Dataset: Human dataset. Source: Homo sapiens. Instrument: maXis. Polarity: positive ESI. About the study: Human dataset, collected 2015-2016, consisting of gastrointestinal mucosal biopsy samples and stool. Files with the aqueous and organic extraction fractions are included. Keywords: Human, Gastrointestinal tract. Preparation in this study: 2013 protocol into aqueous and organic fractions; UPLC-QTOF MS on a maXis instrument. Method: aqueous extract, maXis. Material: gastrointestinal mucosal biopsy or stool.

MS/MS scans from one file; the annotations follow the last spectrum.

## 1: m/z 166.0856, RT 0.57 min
120.0802   999 | 103.0545   971 C8H7+ (loss of CH5NO2) | 104.0573   120
121.0835   114 | 91.0540   95 C7H7+ (loss of C2H5NO2) | 93.0694   58 C7H9+ (loss of C2H3NO2)
118.0639   49 C8H8N+ (loss of CH4O2) | 119.0734   39 | 102.0464   37
## 2: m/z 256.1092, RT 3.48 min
139.0304   999 C8H8Cl+ | 131.0725   936 | 238.0986   936 C13H17ClNO+ (loss of H2O)
167.0486   827 | 166.0414   581 C9H9ClN+ (loss of C4H10O2) | 132.0794   410 C9H10N+
169.0463   347 | 130.0648   329 C9H8N+ | 141.0275   316
240.0953   277 | 103.0544   172 C8H7+ | 168.0413   128
239.1017   126 | 184.0514   122 C9H11ClNO+ (loss of C4H8O)
## 3: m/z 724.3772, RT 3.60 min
157.1304   999 | 185.1243   497 | 243.1038   380
257.1562   346 | 706.3551   286 C39H45FN9O3+ (loss of H2O) | 129.1015   278
356.1875   245 | 724.3760   245 C39H47FN9O4+ precursor | 285.1500   210
242.1458   200 | 441.2721   194 | 156.0066   183
448.2654   170 | 147.1104   164
## 4: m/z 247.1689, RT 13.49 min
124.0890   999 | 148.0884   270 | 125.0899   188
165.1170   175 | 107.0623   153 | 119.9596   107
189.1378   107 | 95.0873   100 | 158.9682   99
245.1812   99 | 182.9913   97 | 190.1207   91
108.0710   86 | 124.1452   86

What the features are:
1 (166.0856): Ion formula C9H12NO2+; adduct and structure open.
2 (256.1092): Formula C13H18ClNO2, ion [M+H]+. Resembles Radafaxine (CC1NC(C)(C)COC1(O)c1cccc(Cl)c1) but not peak for peak; possibly an isomer.
3 (724.3772): Formula C39H46FN9O4 ([M+H]+), rings plus double bonds: 21. No structure assigned.
4 (247.1689): Ion formula C16H23O2+; adduct and structure open.
